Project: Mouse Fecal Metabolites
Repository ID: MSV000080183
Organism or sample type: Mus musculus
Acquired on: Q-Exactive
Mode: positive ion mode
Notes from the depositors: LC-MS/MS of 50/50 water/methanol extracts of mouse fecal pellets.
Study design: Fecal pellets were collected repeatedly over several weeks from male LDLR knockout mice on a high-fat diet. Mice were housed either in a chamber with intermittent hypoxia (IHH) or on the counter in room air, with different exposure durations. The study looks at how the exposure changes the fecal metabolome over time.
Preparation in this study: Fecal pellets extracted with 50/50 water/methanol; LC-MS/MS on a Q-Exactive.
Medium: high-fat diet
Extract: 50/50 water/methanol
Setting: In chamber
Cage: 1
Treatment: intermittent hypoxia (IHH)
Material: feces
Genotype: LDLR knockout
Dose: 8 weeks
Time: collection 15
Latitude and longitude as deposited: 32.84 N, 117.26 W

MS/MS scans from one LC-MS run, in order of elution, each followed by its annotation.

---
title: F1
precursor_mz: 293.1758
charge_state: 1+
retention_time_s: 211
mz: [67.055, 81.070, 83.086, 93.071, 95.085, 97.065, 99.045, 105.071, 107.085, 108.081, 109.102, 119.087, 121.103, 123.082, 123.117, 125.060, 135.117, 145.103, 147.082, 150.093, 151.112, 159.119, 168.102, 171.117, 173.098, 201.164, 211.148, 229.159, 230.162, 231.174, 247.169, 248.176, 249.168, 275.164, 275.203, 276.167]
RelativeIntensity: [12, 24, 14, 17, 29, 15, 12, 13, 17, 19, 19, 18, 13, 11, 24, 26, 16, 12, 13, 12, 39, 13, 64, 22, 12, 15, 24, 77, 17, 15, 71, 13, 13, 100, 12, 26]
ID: Composition C17H25O4+; not identified further. Confidence 0.96.
Peak formulas, by exact mass: 67.055 = C5H7+ | 81.070 = C6H9+ | 83.086 = C6H11+ | 93.071 = C7H9+ | 95.085 = C7H11+ | 97.065 = C6H9O+ | 99.045 = C5H7O2+ | 105.071 = C8H9+ | 107.085 = C8H11+ | 109.102 = C8H13+ | 123.117 = C9H15+ | 125.060 = C7H9O2+ | 135.117 = C10H15+ | 151.112 = C10H15O+ | 171.117 = C13H15+ | 201.164 = C15H21+ (loss of C2H4O4) | 211.148 = C16H19+ (loss of CH6O4) | 229.159 = C16H21O+ (loss of CH2O2 + H2O) | 231.174 = C16H23O+ (loss of CH2O3) | 247.169 = C16H23O2+ (loss of CH2O2) | 248.176 = C16H24O2+• | 275.164 = C17H23O3+ (loss of H2O)

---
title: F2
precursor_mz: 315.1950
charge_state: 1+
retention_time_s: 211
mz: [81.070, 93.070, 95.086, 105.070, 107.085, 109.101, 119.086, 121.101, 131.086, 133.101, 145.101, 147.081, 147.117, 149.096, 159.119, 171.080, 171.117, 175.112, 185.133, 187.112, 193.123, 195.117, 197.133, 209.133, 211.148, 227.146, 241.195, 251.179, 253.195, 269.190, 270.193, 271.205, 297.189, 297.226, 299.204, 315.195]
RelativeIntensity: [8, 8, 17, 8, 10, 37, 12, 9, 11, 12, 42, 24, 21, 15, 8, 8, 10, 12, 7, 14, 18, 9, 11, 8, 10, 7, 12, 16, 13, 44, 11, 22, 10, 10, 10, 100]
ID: Level 3: related to the [M+H-H2O]+ ion of 7-hydroxy-1,4a-dimethyl-9-oxo-7-propan-2-yl-2,3,4,4b,5,6,10,10a-octahydrophenanthrene-1-carboxylic acid, CC(C)C1(O)C=C2C(=O)CC3C(C)(C(=O)O)CCCC3(C)C2CC1, with -H2 (-2.0157 Da). That gives C20H27O3+. Treat the relationship as a lead only.
Peak formulas, by exact mass: 81.070 = C6H9+ | 93.070 = C7H9+ | 95.086 = C7H11+ | 105.070 = C8H9+ | 107.085 = C8H11+ | 109.101 = C8H13+ | 119.086 = C9H11+ | 121.101 = C9H13+ | 131.086 = C10H11+ | 133.101 = C10H13+ | 145.101 = C11H13+ | 147.081 = C10H11O+ | 147.117 = C11H15+ | 149.096 = C10H13O+ | 171.080 = C12H11O+ | 171.117 = C13H15+ | 175.112 = C12H15O+ | 185.133 = C14H17+ | 187.112 = C13H15O+ | 195.117 = C15H15+ | 197.133 = C15H17+ | 209.133 = C16H17+ | 211.148 = C16H19+ | 241.195 = C18H25+ (loss of C2H2O3) | 251.179 = C19H23+ (loss of CH2O2 + H2O) | 253.195 = C19H25+ (loss of CH2O3) | 269.190 = C19H25O+ (loss of CH2O2) | 271.205 = C19H27O+ (loss of CO2) | 315.195 = precursor

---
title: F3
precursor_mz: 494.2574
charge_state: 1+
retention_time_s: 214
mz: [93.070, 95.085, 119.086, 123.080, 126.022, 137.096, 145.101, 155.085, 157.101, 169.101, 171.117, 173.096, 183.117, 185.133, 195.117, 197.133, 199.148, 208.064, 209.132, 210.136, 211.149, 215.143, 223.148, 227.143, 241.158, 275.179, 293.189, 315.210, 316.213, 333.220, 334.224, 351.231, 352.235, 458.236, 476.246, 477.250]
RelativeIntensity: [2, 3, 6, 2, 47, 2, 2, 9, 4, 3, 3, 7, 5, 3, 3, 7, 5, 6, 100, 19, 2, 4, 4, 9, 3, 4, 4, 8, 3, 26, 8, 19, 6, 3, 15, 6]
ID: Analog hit: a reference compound | CC(CCC(=O)NCCS(=O)(=O)O)C1CCC2C3C=CC4CC(=O)CCC4(C)C3CC(O)C12C | [M+H]+ | delta -2.0157 | -H2. Formula C26H39NO6S, [M+H]+. Treat the relationship as a lead only.
Peak formulas, by exact mass: 93.070 = C7H9+ | 95.085 = C7H11+ | 119.086 = C9H11+ | 123.080 = C8H11O+ | 126.022 = C2H8NO3S+ | 145.101 = C11H13+ | 155.085 = C12H11+ | 157.101 = C12H13+ | 169.101 = C13H13+ | 171.117 = C13H15+ | 173.096 = C12H13O+ | 183.117 = C14H15+ | 185.133 = C14H17+ | 195.117 = C15H15+ | 197.133 = C15H17+ | 199.148 = C15H19+ | 208.064 = C7H14NO4S+ | 209.132 = C16H17+ | 211.149 = C16H19+ | 215.143 = C15H19O+ | 223.148 = C17H19+ | 227.143 = C16H19O+ | 241.158 = C17H21O+ | 315.210 = C24H27+ | 333.220 = C24H29O+ | 351.231 = C24H31O2+ | 458.236 = C26H36NO4S+ (loss of 2 H2O) | 476.246 = C26H38NO5S+ (loss of H2O)

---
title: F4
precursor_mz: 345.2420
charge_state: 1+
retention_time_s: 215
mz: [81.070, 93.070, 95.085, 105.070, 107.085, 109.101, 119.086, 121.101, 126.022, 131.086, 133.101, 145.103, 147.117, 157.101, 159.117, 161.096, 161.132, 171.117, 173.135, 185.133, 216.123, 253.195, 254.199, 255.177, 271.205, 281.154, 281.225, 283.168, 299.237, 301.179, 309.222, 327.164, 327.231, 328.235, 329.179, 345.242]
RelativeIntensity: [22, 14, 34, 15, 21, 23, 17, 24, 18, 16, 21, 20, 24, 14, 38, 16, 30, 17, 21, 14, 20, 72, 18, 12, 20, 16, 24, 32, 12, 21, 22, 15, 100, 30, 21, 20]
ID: Composition C22H33O3+; not identified further. Confidence 1.00.
Peak formulas, by exact mass: 81.070 = C6H9+ | 93.070 = C7H9+ | 95.085 = C7H11+ | 105.070 = C8H9+ | 107.085 = C8H11+ | 109.101 = C8H13+ | 119.086 = C9H11+ | 121.101 = C9H13+ | 131.086 = C10H11+ | 133.101 = C10H13+ | 147.117 = C11H15+ | 157.101 = C12H13+ | 159.117 = C12H15+ | 161.096 = C11H13O+ | 161.132 = C12H17+ | 171.117 = C13H15+ | 185.133 = C14H17+ | 253.195 = C19H25+ (loss of C3H8O3) | 271.205 = C19H27O+ (loss of C3H6O2) | 281.225 = C21H29+ (loss of CH2O2 + H2O) | 283.168 = C19H23O2+ (loss of C3H10O) | 299.237 = C21H31O+ (loss of CH2O2) | 301.179 = C19H25O3+ (loss of C3H8) | 309.222 = C22H29O+ (loss of 2 H2O) | 327.231 = C22H31O2+ (loss of H2O) | 345.242 = precursor

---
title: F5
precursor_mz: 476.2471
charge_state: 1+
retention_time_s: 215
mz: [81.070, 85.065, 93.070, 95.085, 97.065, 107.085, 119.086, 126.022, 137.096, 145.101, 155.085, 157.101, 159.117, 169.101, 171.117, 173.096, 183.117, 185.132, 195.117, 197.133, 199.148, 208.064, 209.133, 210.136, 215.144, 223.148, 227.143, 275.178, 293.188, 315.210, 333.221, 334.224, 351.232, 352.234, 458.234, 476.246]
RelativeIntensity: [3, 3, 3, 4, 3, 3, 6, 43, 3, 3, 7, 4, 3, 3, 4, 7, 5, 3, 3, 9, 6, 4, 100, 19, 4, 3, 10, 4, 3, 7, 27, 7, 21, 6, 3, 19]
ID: Composition C26H38NO5S+; not identified further. Class: Steroids and steroid derivatives. Confidence 0.95.
Peak formulas, by exact mass: 95.085 = C7H11+ | 119.086 = C9H11+ | 126.022 = C2H8NO3S+ | 155.085 = C12H11+ | 173.096 = C12H13O+ | 183.117 = C14H15+ | 197.133 = C15H17+ | 199.148 = C15H19+ | 208.064 = C7H14NO4S+ | 209.133 = C16H17+ | 227.143 = C16H19O+ | 275.178 = C21H23+ | 315.210 = C24H27+ | 333.221 = C24H29O+ | 351.232 = C24H31O2+ | 476.246 = precursor

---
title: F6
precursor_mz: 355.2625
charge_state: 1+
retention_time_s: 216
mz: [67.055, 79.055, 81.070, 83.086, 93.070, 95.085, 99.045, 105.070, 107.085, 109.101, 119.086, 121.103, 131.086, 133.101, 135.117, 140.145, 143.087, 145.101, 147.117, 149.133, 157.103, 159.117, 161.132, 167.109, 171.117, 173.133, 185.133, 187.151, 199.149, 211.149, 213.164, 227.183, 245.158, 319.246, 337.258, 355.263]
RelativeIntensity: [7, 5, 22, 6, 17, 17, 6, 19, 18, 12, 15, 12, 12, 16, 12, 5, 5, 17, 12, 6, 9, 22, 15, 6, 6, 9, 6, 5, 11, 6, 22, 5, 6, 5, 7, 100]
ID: Composition C24H35O2+; not identified further. Class: Steroids and steroid derivatives. Confidence 1.00.
Peak formulas, by exact mass: 67.055 = C5H7+ | 79.055 = C6H7+ | 81.070 = C6H9+ | 83.086 = C6H11+ | 93.070 = C7H9+ | 95.085 = C7H11+ | 99.045 = C5H7O2+ | 105.070 = C8H9+ | 107.085 = C8H11+ | 109.101 = C8H13+ | 119.086 = C9H11+ | 131.086 = C10H11+ | 133.101 = C10H13+ | 135.117 = C10H15+ | 145.101 = C11H13+ | 147.117 = C11H15+ | 149.133 = C11H17+ | 159.117 = C12H15+ | 161.132 = C12H17+ | 171.117 = C13H15+ | 173.133 = C13H17+ | 185.133 = C14H17+ | 199.149 = C15H19+ | 211.149 = C16H19+ | 213.164 = C16H21+ | 355.263 = precursor

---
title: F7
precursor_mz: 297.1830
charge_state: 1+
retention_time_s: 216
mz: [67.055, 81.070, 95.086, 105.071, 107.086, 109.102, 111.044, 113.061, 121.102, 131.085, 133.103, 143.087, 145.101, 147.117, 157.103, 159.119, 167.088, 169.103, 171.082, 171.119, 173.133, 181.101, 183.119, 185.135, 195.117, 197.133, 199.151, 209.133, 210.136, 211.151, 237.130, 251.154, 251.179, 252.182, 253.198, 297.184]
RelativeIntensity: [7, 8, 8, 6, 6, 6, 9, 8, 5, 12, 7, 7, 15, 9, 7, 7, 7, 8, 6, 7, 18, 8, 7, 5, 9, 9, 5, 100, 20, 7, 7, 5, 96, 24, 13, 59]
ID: C20H25O2+; most likely C20H24O2 as [M+H]+. No structure assigned. Confidence 0.92.
Peak formulas, by exact mass: 67.055 = C5H7+ | 81.070 = C6H9+ | 95.086 = C7H11+ | 105.071 = C8H9+ | 107.086 = C8H11+ | 109.102 = C8H13+ | 111.044 = C6H7O2+ | 121.102 = C9H13+ | 131.085 = C10H11+ | 145.101 = C11H13+ | 147.117 = C11H15+ | 173.133 = C13H17+ | 181.101 = C14H13+ | 195.117 = C15H15+ | 197.133 = C15H17+ | 209.133 = C16H17+ (loss of C4H8O2) | 251.179 = C19H23+ (loss of CH2O2) | 297.184 = precursor
Candidates for C20H24O2 [M+H]+, with the chance of each: CC(C)c1ccc2c(c1)CCC1C3=C(CCC21C)C(=O)OC3: 0.44 | other: 0.56

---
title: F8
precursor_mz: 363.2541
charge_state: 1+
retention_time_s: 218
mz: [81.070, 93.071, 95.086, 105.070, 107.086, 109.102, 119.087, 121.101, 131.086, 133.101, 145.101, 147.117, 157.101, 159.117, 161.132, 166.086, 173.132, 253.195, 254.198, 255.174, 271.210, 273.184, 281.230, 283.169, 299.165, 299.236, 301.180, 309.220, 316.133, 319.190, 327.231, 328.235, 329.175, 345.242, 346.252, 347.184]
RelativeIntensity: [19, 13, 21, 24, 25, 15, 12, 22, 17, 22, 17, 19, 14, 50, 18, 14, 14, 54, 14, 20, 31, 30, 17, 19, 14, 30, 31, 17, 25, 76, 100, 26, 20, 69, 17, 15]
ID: Composition C22H35O4+; not identified further. Class: Steroids and steroid derivatives. Confidence 1.00.
Peak formulas, by exact mass: 81.070 = C6H9+ | 93.071 = C7H9+ | 95.086 = C7H11+ | 105.070 = C8H9+ | 107.086 = C8H11+ | 121.101 = C9H13+ | 131.086 = C10H11+ | 133.101 = C10H13+ | 145.101 = C11H13+ | 147.117 = C11H15+ | 157.101 = C12H13+ | 159.117 = C12H15+ | 161.132 = C12H17+ | 173.132 = C13H17+ | 253.195 = C19H25+ | 273.184 = C18H25O2+ (loss of C4H10O2) | 283.169 = C19H23O2+ (loss of C3H12O2) | 299.236 = C21H31O+ (loss of CH2O2 + H2O) | 301.180 = C19H25O3+ (loss of C3H10O) | 309.220 = C22H29O+ (loss of 3 H2O) | 319.190 = C19H27O4+ (loss of C3H8) | 327.231 = C22H31O2+ (loss of 2 H2O) | 345.242 = C22H33O3+ (loss of H2O) | 346.252 = C22H34O3+•
